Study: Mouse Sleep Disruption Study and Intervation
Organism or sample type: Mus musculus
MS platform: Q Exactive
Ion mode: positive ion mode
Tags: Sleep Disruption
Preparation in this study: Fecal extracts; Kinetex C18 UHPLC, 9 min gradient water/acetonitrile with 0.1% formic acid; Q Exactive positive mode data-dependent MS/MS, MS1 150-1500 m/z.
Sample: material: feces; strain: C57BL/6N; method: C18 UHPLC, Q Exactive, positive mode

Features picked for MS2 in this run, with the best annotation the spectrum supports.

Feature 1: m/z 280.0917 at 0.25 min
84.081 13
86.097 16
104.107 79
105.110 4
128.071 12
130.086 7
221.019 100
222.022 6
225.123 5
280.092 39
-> Glycero-3-phosphocholine, C[N+](C)(C)CCOP(=O)([O-])OCC(O)CO; C8H20NO6P, [M+Na]+. No standard was run. Class: Glycerophospholipids.
Peaks:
  280.092 = C8H20NNaO6P+ (precursor)
  221.019 = C5H11NaO6P+ (*CCOP(=O)([O-])OCC(O)CO)
  130.086 = C6H12NO2+ (loss of C2H8NaO4P)
  128.071 = C6H10NO2+ (loss of C2H10NaO4P)
  104.107 = C5H14NO+ choline
  86.097 = C5H12N+ (loss of C3H8NaO6P)
  84.081 = C5H10N+ (loss of C3H10NaO6P)
Structure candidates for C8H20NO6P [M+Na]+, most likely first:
  Glycero-3-phosphocholine, C[N+](C)(C)CCOP(=O)([O-])OCC(O)CO 95%
  other 5%

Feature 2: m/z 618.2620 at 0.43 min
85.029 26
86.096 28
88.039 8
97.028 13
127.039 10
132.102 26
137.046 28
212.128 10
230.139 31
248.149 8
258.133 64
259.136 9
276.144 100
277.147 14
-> Likely formula C24H43NO17 ([M+H]+, ion C24H44NO17+).
Peaks:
  276.144 = C12H22NO6+
  258.133 = C12H20NO5+
  248.149 = C11H22NO5+
  230.139 = C11H20NO4+
  212.128 = C11H18NO3+
  132.102 = C6H14NO2+
  127.039 = C6H7O3+
  97.028 = C5H5O2+
  88.039 = C3H6NO2+
  86.096 = C5H12N+
  85.029 = C4H5O2+

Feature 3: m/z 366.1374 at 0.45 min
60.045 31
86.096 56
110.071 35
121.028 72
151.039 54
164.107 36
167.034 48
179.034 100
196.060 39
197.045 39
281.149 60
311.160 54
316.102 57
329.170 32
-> Likely formula C14H23NO10 ([M+H]+, ion C14H24NO10+).
Peaks:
  316.102 = C13H18NO8+ (loss of CH6O2)
  197.045 = C9H9O5+ (loss of C5H15NO5)
  196.060 = C9H10NO4+ (loss of C5H14O6)
  179.034 = C9H7O4+ (loss of C5H17NO6)
  167.034 = C8H7O4+ (loss of C6H17NO6)
  164.107 = C10H14NO+
  151.039 = C8H7O3+
  121.028 = C7H5O2+
  86.096 = C5H12N+
  60.045 = C2H6NO+
Structure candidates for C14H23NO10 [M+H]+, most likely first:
  N-acetyl-9-O-acetyl-2-O-methyl-alpha-neuraminic acid, COC1(C(=O)O)CC(O)C(NC(C)=O)C(C(O)C(O)COC(C)=O)O1 21%
  COC(CO)C(O)C1OC(O)(C(=O)O)CC(OC(C)=O)C1NC(C)=O 5%
  COC(COC(C)=O)C(O)C1OC(O)(C(=O)O)CC(O)C1NC(C)=O 3%
  other 71%

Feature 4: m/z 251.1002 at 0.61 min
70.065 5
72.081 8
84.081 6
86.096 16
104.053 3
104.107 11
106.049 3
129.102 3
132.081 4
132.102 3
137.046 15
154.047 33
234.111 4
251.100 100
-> Likely formula C10H16N2O4 ([M+Na]+, ion C10H16N2NaO4+). Class: Carboxylic acids and derivatives.
Peaks:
  251.100 = C10H16N2NaO4+ (precursor)
  154.047 = C5H9NNaO3+ (loss of C5H7NO)
  132.102 = C6H14NO2+ (loss of C4H2NNaO2)
  132.081 = C9H10N+ (loss of CH6NNaO4)
  129.102 = C6H13N2O+ (loss of C4H3NaO3)
  104.107 = C5H14NO+ (loss of C5H2NNaO3)
  86.096 = C5H12N+ (loss of C5H4NNaO4)
  84.081 = C5H10N+ (loss of C5H6NNaO4)
  72.081 = C4H10N+ (loss of C6H6NNaO4)
  70.065 = C4H8N+ (loss of C6H8NNaO4)

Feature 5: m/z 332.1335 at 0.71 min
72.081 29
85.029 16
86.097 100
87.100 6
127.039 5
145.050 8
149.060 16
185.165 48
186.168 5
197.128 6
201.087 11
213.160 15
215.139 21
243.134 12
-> Ion formula C14H22NO8+; adduct and structure open.
Peaks:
  149.060 = C9H9O2+ (loss of C5H13NO6)
  145.050 = C6H9O4+ (loss of C8H13NO4)
  127.039 = C6H7O3+
  85.029 = C4H5O2+

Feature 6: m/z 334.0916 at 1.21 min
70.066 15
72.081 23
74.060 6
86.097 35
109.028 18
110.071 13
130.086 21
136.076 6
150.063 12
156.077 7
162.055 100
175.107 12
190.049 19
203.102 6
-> Ion formula C16H16NO7+; adduct and structure open. Another ion of the same compound would help confirm this.
Peaks:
  190.049 = C10H8NO3+ (loss of C6H8O4)
  162.055 = C9H8NO2+ (loss of C7H8O5)
  136.076 = C8H10NO+ (loss of C8H6O6)
  109.028 = C6H5O2+
  74.060 = C3H8NO+
  72.081 = C4H10N+
  70.066 = C4H8N+

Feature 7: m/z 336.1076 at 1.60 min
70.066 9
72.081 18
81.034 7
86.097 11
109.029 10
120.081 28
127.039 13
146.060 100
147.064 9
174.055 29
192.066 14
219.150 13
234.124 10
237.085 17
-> Ion formula C16H18NO7+; adduct and structure open.
Peaks:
  192.066 = C10H10NO3+ (loss of C6H8O4)
  174.055 = C10H8NO2+ (loss of C6H10O5)
  146.060 = C9H8NO+ (loss of C7H10O6)
  127.039 = C6H7O3+
  120.081 = C8H10N+
  109.029 = C6H5O2+
  86.097 = C5H12N+
  81.034 = C5H5O+
  72.081 = C4H10N+
  70.066 = C4H8N+
Structure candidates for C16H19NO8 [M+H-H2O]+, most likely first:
  2-oxindole-3-acetyl-glucose, O=C(CC1C(=O)Nc2ccccc21)OC1OC(CO)C(O)C(O)C1O 8%
  O=C(CC1C(=O)Nc2ccccc21)OCC1OC(O)C(O)C(O)C1O (in silico) 5%
  other 87%

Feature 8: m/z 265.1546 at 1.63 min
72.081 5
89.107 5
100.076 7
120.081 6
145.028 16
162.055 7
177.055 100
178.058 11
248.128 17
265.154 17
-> Level 3: C14H20N2O3 | [M+H]+ | Feruloylputrescine or isomer | COc1cc(C=CC(=O)NCCCCN)ccc1O. Belongs to Phenylpropanoids and polyketides / Cinnamic acids and derivatives.
Peaks:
  265.154 = C14H21N2O3+ (precursor)
  248.128 = C14H18NO3+ (loss of NH3)
  177.055 = C10H9O3+ (loss of C4H12N2)
  145.028 = C9H5O2+ (loss of C5H16N2O)
  89.107 = C4H13N2+ (loss of C10H8O3)
  72.081 = C4H10N+ (loss of C10H11NO3)

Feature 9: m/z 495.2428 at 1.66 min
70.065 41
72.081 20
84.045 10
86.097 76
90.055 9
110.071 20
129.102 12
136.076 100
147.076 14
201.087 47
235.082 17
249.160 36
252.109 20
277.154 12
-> Likely formula C23H34N4O8 ([M+H]+, ion C23H35N4O8+). Class: Polypeptides.
Peaks:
  277.154 = C15H21N2O3+
  252.109 = C9H18NO7+
  249.160 = C14H21N2O2+
  201.087 = C8H13N2O4+
  147.076 = C5H11N2O3+
  136.076 = C8H10NO+
  129.102 = C6H13N2O+
  110.071 = C5H8N3+
  90.055 = C3H8NO2+
  86.097 = C5H12N+
  84.045 = C4H6NO+
  72.081 = C4H10N+
  70.065 = C4H8N+

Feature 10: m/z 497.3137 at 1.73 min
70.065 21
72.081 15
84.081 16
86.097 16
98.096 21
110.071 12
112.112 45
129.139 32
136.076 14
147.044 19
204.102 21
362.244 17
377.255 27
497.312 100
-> Likely formula C28H40N4O4 ([M+H]+, ion C28H41N4O4+).
Peaks:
  497.312 = C28H41N4O4+ (precursor)
  377.255 = C20H33N4O3+ (loss of C8H8O)
  362.244 = C20H32N3O3+ (loss of C8H9NO)
  204.102 = C12H14NO2+
  147.044 = C9H7O2+
  136.076 = C8H10NO+
  129.139 = C7H17N2+
  112.112 = C7H14N+
  110.071 = C5H8N3+
  98.096 = C6H12N+
  86.097 = C5H12N+
  84.081 = C5H10N+
  72.081 = C4H10N+
  70.065 = C4H8N+
Structure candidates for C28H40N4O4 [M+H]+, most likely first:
  O=C1CC(c2ccc(O)cc2)NCCCNCCCCN(C(=O)CCc2ccc(O)cc2)CCCN1 (in silico) 20%
  other 80%

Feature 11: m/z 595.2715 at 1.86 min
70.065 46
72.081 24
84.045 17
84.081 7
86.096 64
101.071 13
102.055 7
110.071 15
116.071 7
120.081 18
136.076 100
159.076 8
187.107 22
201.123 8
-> Likely formula C26H38N6O10 ([M+H]+, ion C26H39N6O10+).
Peaks:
  201.123 = C9H17N2O3+
  187.107 = C8H15N2O3+
  159.076 = C6H11N2O3+
  136.076 = C8H10NO+
  120.081 = C8H10N+
  116.071 = C5H10NO2+
  110.071 = C5H8N3+
  102.055 = C4H8NO2+
  101.071 = C4H9N2O+
  86.096 = C5H12N+
  84.081 = C5H10N+
  84.045 = C4H6NO+
  72.081 = C4H10N+
  70.065 = C4H8N+

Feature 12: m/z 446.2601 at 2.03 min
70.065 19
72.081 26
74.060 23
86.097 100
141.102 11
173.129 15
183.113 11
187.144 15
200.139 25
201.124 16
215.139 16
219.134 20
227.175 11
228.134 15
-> Likely formula C19H35N5O7 ([M+H]+, ion C19H36N5O7+).
Peaks:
  228.134 = C10H18N3O3+
  227.175 = C12H23N2O2+
  219.134 = C9H19N2O4+
  215.139 = C10H19N2O3+
  201.124 = C9H17N2O3+
  200.139 = C9H18N3O2+
  187.144 = C9H19N2O2+
  183.113 = C9H15N2O2+
  173.129 = C8H17N2O2+
  141.102 = C7H13N2O+
  86.097 = C5H12N+
  74.060 = C3H8NO+
  72.081 = C4H10N+
  70.065 = C4H8N+

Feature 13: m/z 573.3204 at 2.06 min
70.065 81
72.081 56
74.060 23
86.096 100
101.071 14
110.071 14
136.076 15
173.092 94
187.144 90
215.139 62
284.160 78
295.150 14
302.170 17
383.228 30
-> Likely formula C25H44N6O9 ([M+H]+, ion C25H45N6O9+).
Peaks:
  302.170 = C13H24N3O5+
  284.160 = C13H22N3O4+
  215.139 = C10H19N2O3+
  187.144 = C9H19N2O2+
  173.092 = C7H13N2O3+
  136.076 = C8H10NO+
  110.071 = C5H8N3+
  101.071 = C4H9N2O+
  86.096 = C5H12N+
  74.060 = C3H8NO+
  72.081 = C4H10N+
  70.065 = C4H8N+

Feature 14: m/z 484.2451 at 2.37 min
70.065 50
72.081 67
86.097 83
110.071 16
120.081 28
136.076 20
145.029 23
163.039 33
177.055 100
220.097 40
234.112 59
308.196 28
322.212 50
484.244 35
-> Ion formula C26H34N3O6+; adduct and structure open.
Peaks:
  484.244 = C26H34N3O6+ (precursor)
  322.212 = C17H28N3O3+ (loss of C9H6O3)
  308.196 = C16H26N3O3+ (loss of C10H8O3)
  234.112 = C13H16NO3+
  220.097 = C12H14NO3+
  177.055 = C10H9O3+
  163.039 = C9H7O3+
  145.029 = C9H5O2+
  136.076 = C8H10NO+
  120.081 = C8H10N+
  110.071 = C5H8N3+
  86.097 = C5H12N+
  72.081 = C4H10N+
  70.065 = C4H8N+

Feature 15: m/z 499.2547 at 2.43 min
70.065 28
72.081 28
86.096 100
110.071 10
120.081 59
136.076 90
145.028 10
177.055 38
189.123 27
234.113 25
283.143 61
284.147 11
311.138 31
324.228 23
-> Likely formula C26H34N4O6 ([M+H]+, ion C26H35N4O6+). Class: Polypeptides.
Peaks:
  324.228 = C17H30N3O3+ (loss of C9H5NO3)
  311.138 = C18H19N2O3+ (loss of C8H16N2O3)
  283.143 = C17H19N2O2+
  234.113 = C13H16NO3+
  189.123 = C8H17N2O3+
  177.055 = C10H9O3+
  145.028 = C9H5O2+
  136.076 = C8H10NO+
  120.081 = C8H10N+
  110.071 = C5H8N3+
  86.096 = C5H12N+
  72.081 = C4H10N+
  70.065 = C4H8N+
Structure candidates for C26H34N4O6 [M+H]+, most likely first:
  CCC(C)C(NC(=O)C(Cc1ccccc1)NC(=O)C(N)Cc1ccc(O)cc1)C(=O)NCC(=O)O (in silico) 15%
  other 85%

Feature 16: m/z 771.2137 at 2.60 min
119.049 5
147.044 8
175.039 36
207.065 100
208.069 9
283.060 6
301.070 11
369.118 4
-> Ion formula C37H39O18+; adduct and structure open. Class: Flavonoids.
Peaks:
  369.118 = C17H21O9+
  301.070 = C16H13O6+
  283.060 = C16H11O5+
  207.065 = C11H11O4+
  175.039 = C10H7O3+
  147.044 = C9H7O2+
  119.049 = C8H7O+

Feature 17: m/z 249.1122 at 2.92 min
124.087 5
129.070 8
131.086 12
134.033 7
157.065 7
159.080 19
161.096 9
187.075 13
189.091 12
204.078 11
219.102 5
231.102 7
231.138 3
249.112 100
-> Ion formula C14H17O4+; adduct and structure open.
Peaks:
  249.112 = C14H17O4+ (precursor)
  231.102 = C14H15O3+ (loss of H2O)
  219.102 = C13H15O3+ (loss of CH2O)
  204.078 = C12H12O3+•
  189.091 = C12H13O2+ (loss of C2H4O2)
  187.075 = C12H11O2+ (loss of C2H6O2)
  161.096 = C11H13O+ (loss of C3H4O3)
  159.080 = C11H11O+ (loss of C3H6O3)
  157.065 = C11H9O+ (loss of C3H8O3)
  131.086 = C10H11+ (loss of C4H6O4)
  129.070 = C10H9+ (loss of C4H8O4)

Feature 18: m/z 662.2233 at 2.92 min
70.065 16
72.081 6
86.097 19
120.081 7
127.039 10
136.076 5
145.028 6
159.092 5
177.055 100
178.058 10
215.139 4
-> Likely formula C28H36O17 ([M+NH4]+, ion C28H40NO17+). Class: Carboxylic acids and derivatives.
Peaks:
  177.055 = C10H9O3+
  145.028 = C9H5O2+
  127.039 = C6H7O3+

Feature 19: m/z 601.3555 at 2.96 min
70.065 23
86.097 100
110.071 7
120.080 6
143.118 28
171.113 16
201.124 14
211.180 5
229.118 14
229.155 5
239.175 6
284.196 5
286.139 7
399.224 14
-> Likely formula C27H48N6O9 ([M+H]+, ion C27H49N6O9+). Class: Carboxylic acids and derivatives.
Peaks:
  399.224 = C18H31N4O6+
  286.139 = C12H20N3O5+
  284.196 = C14H26N3O3+
  239.175 = C13H23N2O2+
  229.155 = C11H21N2O3+
  211.180 = C12H23N2O+
  201.124 = C9H17N2O3+
  171.113 = C8H15N2O2+
  143.118 = C7H15N2O+
  120.080 = C8H10N+
  110.071 = C5H8N3+
  86.097 = C5H12N+
  70.065 = C4H8N+

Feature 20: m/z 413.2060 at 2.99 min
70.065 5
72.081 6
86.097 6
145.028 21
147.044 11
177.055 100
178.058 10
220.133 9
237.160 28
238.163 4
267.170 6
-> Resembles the [M+H]+ spectrum of Diferuloyl putrescine (COc1cc(C=CC(=O)NCCCCNC(=O)C=Cc2ccc(O)c(OC)c2)ccc1O, m/z 441.2020); the precursor differs by -CO. Ion C23H29N2O5+, neutral C23H28N2O5. The formula is firmer than the structure.
Peaks:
  237.160 = C13H21N2O2+ (loss of C10H8O3)
  220.133 = C13H18NO2+ (loss of C10H11NO3)
  177.055 = C10H9O3+
  145.028 = C9H5O2+

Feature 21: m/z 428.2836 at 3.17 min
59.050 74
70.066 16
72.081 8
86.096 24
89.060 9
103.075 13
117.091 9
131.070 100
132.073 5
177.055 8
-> Ion formula C19H42NO9+; adduct and structure open.
Peaks:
  177.055 = C10H9O3+
  131.070 = C6H11O3+
  117.091 = C6H13O2+
  103.075 = C5H11O2+
  89.060 = C4H9O2+
  59.050 = C3H7O+

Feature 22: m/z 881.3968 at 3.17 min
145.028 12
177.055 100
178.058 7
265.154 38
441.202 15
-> Ion formula C48H57N4O12+; adduct and structure open. Class: Cinnamic acids and derivatives.
Peaks:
  441.202 = C24H29N2O6+
  265.154 = C14H21N2O3+
  177.055 = C10H9O3+
  145.028 = C9H5O2+
Structure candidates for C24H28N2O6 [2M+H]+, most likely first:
  Diferuloyl putrescine, COc1cc(C=CC(=O)NCCCCNC(=O)C=Cc2ccc(O)c(OC)c2)ccc1O 30%
  other 70%

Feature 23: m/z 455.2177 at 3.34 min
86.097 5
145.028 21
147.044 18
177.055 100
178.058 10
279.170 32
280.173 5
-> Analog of Diferuloyl putrescine (COc1cc(C=CC(=O)NCCCCNC(=O)C=Cc2ccc(O)c(OC)c2)ccc1O); mass difference +14.0157, +CH2. Formula C25H30N2O6, [M+H]+. Most simply one more CH2 (methylated form or homolog), position undetermined. Treat the relationship as a lead only.
Peaks:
  279.170 = C15H23N2O3+ (loss of C10H8O3)
  177.055 = C10H9O3+
  145.028 = C9H5O2+

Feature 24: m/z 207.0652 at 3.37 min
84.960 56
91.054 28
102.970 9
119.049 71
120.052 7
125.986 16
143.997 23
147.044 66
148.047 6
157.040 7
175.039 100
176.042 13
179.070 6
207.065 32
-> Ion formula C11H11O4+; adduct and structure open. Class: Cinnamic acids and derivatives. Possibly formed in the source.
Peaks:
  207.065 = C11H11O4+ (precursor)
  179.070 = C10H11O3+ (loss of CO)
  175.039 = C10H7O3+ (loss of CH4O)
  147.044 = C9H7O2+ (loss of C2H4O2)
  119.049 = C8H7O+ (loss of C3H4O3)
  91.054 = C7H7+ (loss of C4H4O4)

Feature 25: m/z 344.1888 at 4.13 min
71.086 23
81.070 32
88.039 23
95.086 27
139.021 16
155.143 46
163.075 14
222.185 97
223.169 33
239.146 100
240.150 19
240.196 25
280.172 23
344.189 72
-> Likely formula C17H29NO4S ([M+H]+, ion C17H30NO4S+). Class: Carboxylic acids and derivatives.
Peaks:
  344.189 = C17H30NO4S+ (precursor)
  280.172 = C16H26NOS+ (loss of CH2O2 + H2O)
  240.196 = C14H26NO2+ (loss of C3H4O2S)
  239.146 = C14H23OS+ (loss of C3H7NO3)
  223.169 = C14H23O2+ (loss of C3H7NO2S)
  222.185 = C14H24NO+ (loss of C3H6O3S)
  163.075 = C10H11O2+ (loss of C7H19NO2S)
  155.143 = C10H19O+ (loss of C7H11NO3S)
  139.021 = C7H7OS+
  95.086 = C7H11+
  88.039 = C3H6NO2+
  81.070 = C6H9+
  71.086 = C5H11+

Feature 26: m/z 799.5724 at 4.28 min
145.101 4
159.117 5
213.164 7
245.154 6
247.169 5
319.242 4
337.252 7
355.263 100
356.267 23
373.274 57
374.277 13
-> Ion formula C48H79O9+; adduct and structure open. Another ion of the same compound would help confirm this.
Peaks:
  373.274 = C24H37O3+
  355.263 = C24H35O2+
  337.252 = C24H33O+
  319.242 = C24H31+
  247.169 = C16H23O2+
  245.154 = C16H21O2+
  213.164 = C16H21+
  159.117 = C12H15+
  145.101 = C11H13+

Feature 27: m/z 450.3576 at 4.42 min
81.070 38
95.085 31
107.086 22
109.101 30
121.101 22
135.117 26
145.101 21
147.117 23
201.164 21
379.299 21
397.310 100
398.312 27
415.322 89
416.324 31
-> Likely formula C27H44O4 ([M+NH4]+, ion C27H48NO4+). Class: Steroids and steroid derivatives.
Peaks:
  415.322 = C27H43O3+ (loss of H2O + NH3)
  397.310 = C27H41O2+ (loss of 2 H2O + NH3)
  379.299 = C27H39O+ (loss of H9NO3)
  201.164 = C15H21+
  147.117 = C11H15+
  145.101 = C11H13+
  135.117 = C10H15+
  121.101 = C9H13+
  109.101 = C8H13+
  107.086 = C8H11+
  95.085 = C7H11+
  81.070 = C6H9+

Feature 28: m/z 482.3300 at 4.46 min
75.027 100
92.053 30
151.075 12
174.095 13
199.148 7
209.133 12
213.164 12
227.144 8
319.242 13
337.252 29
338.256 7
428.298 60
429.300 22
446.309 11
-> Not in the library, but it fragments like Met-CA (CSCCC(NC(=O)CCC(C)C1CCC2C3C(O)CC4CC(O)CCC4(C)C3CC(O)C12C)C(=O)O) offset by -58.0055 = -C2H2O2. Likely C27H47NO4S, observed as [M+H]+. Treat the relationship as a lead only.
Peaks:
  446.309 = C27H44NO2S+ (loss of 2 H2O)
  428.298 = C27H42NOS+ (loss of 3 H2O)
  337.252 = C24H33O+ (loss of C3H15NO3S)
  319.242 = C24H31+ (loss of C3H17NO4S)
  227.144 = C16H19O+
  213.164 = C16H21+
  209.133 = C16H17+
  199.148 = C15H19+
  174.095 = C8H16NOS+
  92.053 = C3H10NS+
  75.027 = C3H7S+

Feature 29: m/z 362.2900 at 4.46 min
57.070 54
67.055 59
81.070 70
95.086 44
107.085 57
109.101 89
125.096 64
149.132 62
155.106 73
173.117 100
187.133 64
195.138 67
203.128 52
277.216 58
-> Ion formula C19H40NO5+; adduct and structure open. Class: Fatty Acyls.
Peaks:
  277.216 = C18H29O2+ (loss of CH11NO3)
  203.128 = C10H19O4+ (loss of C9H21NO)
  195.138 = C12H19O2+ (loss of C7H21NO3)
  187.133 = C10H19O3+ (loss of C9H21NO2)
  173.117 = C9H17O3+ (loss of C10H23NO2)
  155.106 = C9H15O2+
  149.132 = C11H17+
  125.096 = C8H13O+
  109.101 = C8H13+
  107.085 = C8H11+
  95.086 = C7H11+
  81.070 = C6H9+
  67.055 = C5H7+
  57.070 = C4H9+

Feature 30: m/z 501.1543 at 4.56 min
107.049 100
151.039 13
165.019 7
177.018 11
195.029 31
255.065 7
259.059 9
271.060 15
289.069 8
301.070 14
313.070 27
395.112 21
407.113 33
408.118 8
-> Likely formula C29H24O8 ([M+H]+, ion C29H25O8+). Class: Diarylheptanoids.
Peaks:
  407.113 = C23H19O7+ (loss of C6H6O)
  395.112 = C22H19O7+ (loss of C7H6O)
  313.070 = C17H13O6+ (loss of C12H12O2)
  301.070 = C16H13O6+
  271.060 = C15H11O5+
  259.059 = C14H11O5+
  255.065 = C15H11O4+
  195.029 = C9H7O5+
  177.018 = C9H5O4+
  165.019 = C8H5O4+
  151.039 = C8H7O3+
  107.049 = C7H7O+
Structure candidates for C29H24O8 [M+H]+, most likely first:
  gericudranin D, O=C1c2c(O)c(Cc3ccc(O)cc3)c(O)c(Cc3ccc(O)cc3)c2OC(c2ccc(O)cc2)C1O 13%
  other 87%

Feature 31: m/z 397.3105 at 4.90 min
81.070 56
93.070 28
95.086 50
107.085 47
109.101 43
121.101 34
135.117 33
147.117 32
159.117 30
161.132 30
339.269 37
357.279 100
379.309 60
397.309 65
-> Ion formula C27H41O2+; adduct and structure open.
Peaks:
  397.309 = C27H41O2+ (precursor)
  357.279 = C24H37O2+ (loss of C3H4)
  339.269 = C24H35O+ (loss of C3H6O)
  161.132 = C12H17+
  159.117 = C12H15+
  147.117 = C11H15+
  135.117 = C10H15+
  121.101 = C9H13+
  109.101 = C8H13+
  107.085 = C8H11+
  95.086 = C7H11+
  93.070 = C7H9+
  81.070 = C6H9+

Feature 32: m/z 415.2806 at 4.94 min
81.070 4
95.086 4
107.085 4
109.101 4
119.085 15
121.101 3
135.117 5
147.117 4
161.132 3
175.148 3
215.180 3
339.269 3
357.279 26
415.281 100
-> Formula C24H40O4, ion [M+Na]+. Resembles ChenoDeoxyCholic acid (CC(CCC(=O)O)C1CCC2C3C(O)CC4CC(O)CCC4(C)C3CCC12C) but not peak for peak; possibly an isomer. Ambiguous: CC(CCC(=O)O)C1CCC2C3CCC4C(O)C(O)CCC4(C)C3CCC12C fits too. Belongs to Lipids and lipid-like molecules / Steroids and steroid derivatives.
Peaks:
  415.281 = C24H40NaO4+ (precursor)
  357.279 = C24H37O2+ (loss of H3NaO2)
  339.269 = C24H35O+ (loss of H5NaO3)
  215.180 = C16H23+
  175.148 = C13H19+
  161.132 = C12H17+
  147.117 = C11H15+
  135.117 = C10H15+
  121.101 = C9H13+
  119.085 = C9H11+
  109.101 = C8H13+
  107.085 = C8H11+
  95.086 = C7H11+

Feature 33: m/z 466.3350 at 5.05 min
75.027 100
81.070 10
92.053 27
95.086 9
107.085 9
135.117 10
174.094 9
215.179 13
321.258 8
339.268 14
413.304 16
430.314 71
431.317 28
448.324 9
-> Likely formula C27H47NO3S ([M+H]+, ion C27H48NO3S+). Class: Steroids and steroid derivatives.
Peaks:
  448.324 = C27H46NO2S+ (loss of H2O)
  430.314 = C27H44NOS+ (loss of 2 H2O)
  339.268 = C24H35O+ (loss of C3H13NO2S)
  321.258 = C24H33+ (loss of C3H15NO3S)
  215.179 = C16H23+
  174.094 = C8H16NOS+
  135.117 = C10H15+
  107.085 = C8H11+
  95.086 = C7H11+
  92.053 = C3H10NS+
  81.070 = C6H9+
  75.027 = C3H7S+
Structure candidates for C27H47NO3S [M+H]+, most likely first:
  CSCCNC(=O)CCC(C)C1CCC2C3CCC4CC(O)CCC4(C)C3CC(O)C12C 16%
  CSCCNC(=O)CCC(C)C1CCC2C3C(O)CC4CC(O)CCC4(C)C3CCC12C 11%
  CSCCNC(=O)CCC(C)C1CCC2C3CC(O)C4CC(O)CCC4(C)C3CCC12C (in silico) 3%
  other 70%

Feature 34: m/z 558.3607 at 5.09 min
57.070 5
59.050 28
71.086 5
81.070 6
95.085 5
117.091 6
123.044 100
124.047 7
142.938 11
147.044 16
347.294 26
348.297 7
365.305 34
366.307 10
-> Likely formula C29H48O9 ([M+NH4]+, ion C29H52NO9+).
Peaks:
  365.305 = C23H41O3+ (loss of C6H11NO6)
  347.294 = C23H39O2+
  147.044 = C9H7O2+
  123.044 = C7H7O2+
  117.091 = C6H13O2+
  95.085 = C7H11+
  81.070 = C6H9+
  71.086 = C5H11+
  59.050 = C3H7O+
  57.070 = C4H9+

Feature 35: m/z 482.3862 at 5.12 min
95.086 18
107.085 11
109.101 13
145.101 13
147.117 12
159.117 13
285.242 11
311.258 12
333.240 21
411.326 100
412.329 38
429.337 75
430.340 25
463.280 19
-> Likely formula C28H48O5 ([M+NH4]+, ion C28H52NO5+). Class: Steroids and steroid derivatives.
Peaks:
  429.337 = C28H45O3+ (loss of 2 H2O + NH3)
  411.326 = C28H43O2+ (loss of H9NO3)
  311.258 = C19H35O3+ (loss of C9H17NO2)
  285.242 = C17H33O3+ (loss of C11H19NO2)
  159.117 = C12H15+
  147.117 = C11H15+
  145.101 = C11H13+
  109.101 = C8H13+
  107.085 = C8H11+
  95.086 = C7H11+
Structure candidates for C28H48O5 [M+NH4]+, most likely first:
  CC(CCC(C)C1CCC2C3C(O)CC4CC(O)CCC4(C)C3CC(O)C12C)C(C)C(=O)O 5%
  CCC1C(O)C2C3CCC(C(C)CC(C)C(=O)O)C3(C)C(O)CC2C2(C)CCC(O)CC12C 4%
  CCC1C2CC(O)CCC2(C)C2CC(O)C3(C)C(C(C)CC(C)C(=O)O)CCC3C2C1(C)O 3%
  other 88%
